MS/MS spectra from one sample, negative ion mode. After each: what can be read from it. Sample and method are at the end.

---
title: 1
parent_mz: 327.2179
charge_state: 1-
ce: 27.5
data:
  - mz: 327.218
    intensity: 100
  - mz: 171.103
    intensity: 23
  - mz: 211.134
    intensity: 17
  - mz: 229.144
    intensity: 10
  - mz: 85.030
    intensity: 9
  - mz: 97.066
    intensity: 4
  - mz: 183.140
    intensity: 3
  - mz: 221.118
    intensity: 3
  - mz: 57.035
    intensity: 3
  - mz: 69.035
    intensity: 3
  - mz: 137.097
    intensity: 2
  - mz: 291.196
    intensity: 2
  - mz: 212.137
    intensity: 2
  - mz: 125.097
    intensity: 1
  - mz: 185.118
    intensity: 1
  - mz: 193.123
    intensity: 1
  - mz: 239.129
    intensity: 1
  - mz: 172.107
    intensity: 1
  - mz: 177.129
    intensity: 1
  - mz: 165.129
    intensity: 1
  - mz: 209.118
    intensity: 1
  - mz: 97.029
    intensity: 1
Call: Assigned ions: 211.134 C12H19O3-, 171.103 C9H15O3-. C18H32O5, seen as [M-H]-: FA 18:2;O3.

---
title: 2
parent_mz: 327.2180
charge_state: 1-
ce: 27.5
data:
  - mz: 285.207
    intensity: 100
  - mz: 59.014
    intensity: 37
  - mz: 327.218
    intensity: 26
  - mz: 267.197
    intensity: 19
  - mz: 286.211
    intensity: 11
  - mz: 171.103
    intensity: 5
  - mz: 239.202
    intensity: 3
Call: Peaks explained: 285.207 C16H29O4-, 59.014 C2H3O2-. Composition C18H31O5-; not identified further. (p = 1.00).

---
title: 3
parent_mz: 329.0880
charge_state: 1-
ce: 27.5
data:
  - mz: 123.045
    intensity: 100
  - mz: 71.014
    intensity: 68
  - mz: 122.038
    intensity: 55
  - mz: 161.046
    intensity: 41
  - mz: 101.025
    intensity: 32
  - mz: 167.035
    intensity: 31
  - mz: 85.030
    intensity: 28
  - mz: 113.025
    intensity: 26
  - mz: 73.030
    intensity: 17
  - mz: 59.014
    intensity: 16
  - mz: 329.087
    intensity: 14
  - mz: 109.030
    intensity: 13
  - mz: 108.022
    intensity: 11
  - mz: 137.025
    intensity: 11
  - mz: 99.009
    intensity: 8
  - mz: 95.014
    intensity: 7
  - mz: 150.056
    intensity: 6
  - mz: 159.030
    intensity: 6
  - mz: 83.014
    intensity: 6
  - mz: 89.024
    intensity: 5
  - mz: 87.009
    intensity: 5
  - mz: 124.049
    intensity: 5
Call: Fragment formulas: 123.045 C7H7O2-, 71.014 C3H3O2-. Composition C14H17O9-; not identified further. (p = 1.00).

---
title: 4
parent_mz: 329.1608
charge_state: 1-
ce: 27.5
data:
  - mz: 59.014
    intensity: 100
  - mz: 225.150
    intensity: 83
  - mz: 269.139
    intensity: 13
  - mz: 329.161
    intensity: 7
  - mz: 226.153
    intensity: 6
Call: Main product ions: 269.139 C14H21O5-, 225.150 C13H21O3-, 59.014 C2H3O2-. Composition C16H25O7-; not identified further. (p = 1.00).

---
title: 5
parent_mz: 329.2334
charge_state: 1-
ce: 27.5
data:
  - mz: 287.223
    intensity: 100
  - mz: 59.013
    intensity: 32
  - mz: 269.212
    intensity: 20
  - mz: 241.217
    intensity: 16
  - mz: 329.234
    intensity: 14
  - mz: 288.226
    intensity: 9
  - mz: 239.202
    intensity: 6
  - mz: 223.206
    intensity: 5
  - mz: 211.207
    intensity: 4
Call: Composition C18H33O5-; not identified further. (p = 1.00).

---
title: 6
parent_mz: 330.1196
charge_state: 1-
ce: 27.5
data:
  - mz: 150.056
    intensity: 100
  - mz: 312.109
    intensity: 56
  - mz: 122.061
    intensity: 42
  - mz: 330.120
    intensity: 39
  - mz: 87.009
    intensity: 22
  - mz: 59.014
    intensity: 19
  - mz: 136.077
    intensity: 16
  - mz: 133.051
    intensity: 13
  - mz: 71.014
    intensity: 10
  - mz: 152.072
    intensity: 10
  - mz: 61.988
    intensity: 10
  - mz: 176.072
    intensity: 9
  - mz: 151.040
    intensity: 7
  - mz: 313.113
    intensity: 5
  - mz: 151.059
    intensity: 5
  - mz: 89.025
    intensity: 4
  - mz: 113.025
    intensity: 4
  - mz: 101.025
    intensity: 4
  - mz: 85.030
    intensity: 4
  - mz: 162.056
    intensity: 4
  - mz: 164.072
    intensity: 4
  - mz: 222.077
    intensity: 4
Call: Fragment formulas: 312.109 C14H18NO7-, 150.056 C8H8NO2-. Ion C14H20NO8-, likely [M-H]- of C14H21NO8; structure open. (p = 0.97).
Candidates for C14H21NO8 [M-H]-, with the chance of each: Pyridoxine + O-Hex, Cc1ncc(COC2OC(CO)C(O)C(O)C2O)c(CO)c1O 0.26; Cc1ncc(COC2(CO)OC(CO)C(O)C2O)c(CO)c1O 0.12; Cc1ncc(COCC2OC(O)C(O)C(O)C2O)c(CO)c1O 0.07; something else 0.55

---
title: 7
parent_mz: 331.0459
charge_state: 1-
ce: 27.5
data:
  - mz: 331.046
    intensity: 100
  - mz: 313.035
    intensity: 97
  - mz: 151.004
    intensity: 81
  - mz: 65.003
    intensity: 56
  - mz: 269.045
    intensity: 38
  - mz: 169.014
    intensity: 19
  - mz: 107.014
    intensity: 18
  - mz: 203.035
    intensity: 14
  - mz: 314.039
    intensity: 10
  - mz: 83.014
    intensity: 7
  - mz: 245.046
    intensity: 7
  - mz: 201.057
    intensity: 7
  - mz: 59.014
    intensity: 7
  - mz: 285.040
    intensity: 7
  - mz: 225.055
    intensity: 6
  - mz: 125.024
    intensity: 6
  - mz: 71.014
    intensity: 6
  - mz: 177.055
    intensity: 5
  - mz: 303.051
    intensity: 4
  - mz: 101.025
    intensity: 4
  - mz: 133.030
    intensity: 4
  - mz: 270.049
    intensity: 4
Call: Peaks explained: 313.035 C16H9O7-, 65.003 C4HO-. Composition C16H11O8-; not identified further. (p = 1.00).

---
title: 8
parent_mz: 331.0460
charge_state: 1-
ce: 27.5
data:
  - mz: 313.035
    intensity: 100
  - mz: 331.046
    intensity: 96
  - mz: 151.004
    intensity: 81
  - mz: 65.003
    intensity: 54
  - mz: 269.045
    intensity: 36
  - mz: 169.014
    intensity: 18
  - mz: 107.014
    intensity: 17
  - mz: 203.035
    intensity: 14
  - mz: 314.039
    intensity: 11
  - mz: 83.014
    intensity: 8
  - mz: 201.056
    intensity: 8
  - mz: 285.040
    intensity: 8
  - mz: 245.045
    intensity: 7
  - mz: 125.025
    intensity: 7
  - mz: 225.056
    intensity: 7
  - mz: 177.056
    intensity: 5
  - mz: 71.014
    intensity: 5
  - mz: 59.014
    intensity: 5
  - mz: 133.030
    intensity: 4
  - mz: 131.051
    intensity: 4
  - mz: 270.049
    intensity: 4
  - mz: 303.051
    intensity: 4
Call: Main product ions: 313.035 C16H9O7-, 269.045 C15H9O5-, 203.035 C11H7O4-, 169.014 C7H5O5-, 83.014 C4H3O2-, 65.003 C4HO-. Composition C16H11O8-; not identified further. (p = 1.00).

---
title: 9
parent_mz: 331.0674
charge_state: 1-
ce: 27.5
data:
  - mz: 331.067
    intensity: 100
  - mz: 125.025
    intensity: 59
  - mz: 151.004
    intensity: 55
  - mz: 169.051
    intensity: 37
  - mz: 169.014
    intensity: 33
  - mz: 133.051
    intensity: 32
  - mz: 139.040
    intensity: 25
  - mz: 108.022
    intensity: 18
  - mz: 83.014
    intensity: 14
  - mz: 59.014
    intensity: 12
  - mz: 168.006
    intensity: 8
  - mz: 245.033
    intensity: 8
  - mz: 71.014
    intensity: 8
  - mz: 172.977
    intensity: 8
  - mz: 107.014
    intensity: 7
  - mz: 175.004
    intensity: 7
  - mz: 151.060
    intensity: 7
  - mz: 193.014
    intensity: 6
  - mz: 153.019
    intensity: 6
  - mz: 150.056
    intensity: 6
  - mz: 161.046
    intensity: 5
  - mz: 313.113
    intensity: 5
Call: Assigned ions: 169.051 C8H9O4-, 169.014 C7H5O5-, 139.040 C7H7O3-, 133.051 C5H9O4-, 125.025 C6H5O3-, 83.014 C4H3O2-. Ion C13H15O10-, likely [M-H]- of C13H16O10; structure open. (p = 0.97).

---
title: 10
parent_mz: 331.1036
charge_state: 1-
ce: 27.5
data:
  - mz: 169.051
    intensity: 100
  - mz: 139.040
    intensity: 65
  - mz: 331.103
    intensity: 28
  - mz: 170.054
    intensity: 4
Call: Main product ions: 169.051 C8H9O4-, 139.040 C7H7O3-. Ion C14H19O9-, likely [M-H]- of C14H20O9; structure open. (p = 0.99).
Candidates for C14H20O9 [M-H]-, with the chance of each: OCCc1cc(O)c(OC2OC(CO)C(O)C(O)C2O)c(O)c1 (in silico) 0.09; OCCc1cc(O)c(O)c(OC2OC(CO)C(O)C(O)C2O)c1 (in silico) 0.04; something else 0.87

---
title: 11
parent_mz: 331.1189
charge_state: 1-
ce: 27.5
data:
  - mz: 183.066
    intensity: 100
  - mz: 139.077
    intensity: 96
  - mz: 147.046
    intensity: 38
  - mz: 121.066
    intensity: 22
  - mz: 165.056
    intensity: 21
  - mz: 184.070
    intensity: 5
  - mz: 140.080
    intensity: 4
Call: Main product ions: 183.066 C9H11O4-, 147.046 C9H7O2-, 139.077 C8H11O2-. Composition C18H19O6-; not identified further. (p = 1.00).

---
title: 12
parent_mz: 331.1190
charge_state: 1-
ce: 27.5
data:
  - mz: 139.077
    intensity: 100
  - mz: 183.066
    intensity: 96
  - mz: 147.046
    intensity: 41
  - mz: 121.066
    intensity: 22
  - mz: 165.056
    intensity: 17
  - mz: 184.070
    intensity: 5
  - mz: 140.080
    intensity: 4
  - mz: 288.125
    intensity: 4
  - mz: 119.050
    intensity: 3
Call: Peaks explained: 183.066 C9H11O4-, 147.046 C9H7O2-, 139.077 C8H11O2-, 121.066 C8H9O-. Composition C18H19O6-; not identified further. (p = 1.00).

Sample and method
Study organism: Ziziphus jujuba
Acquired on: Q Exactive
Dataset: Reference metabolome of Ziziphus jujuba, several tissues, redundant spectra removed
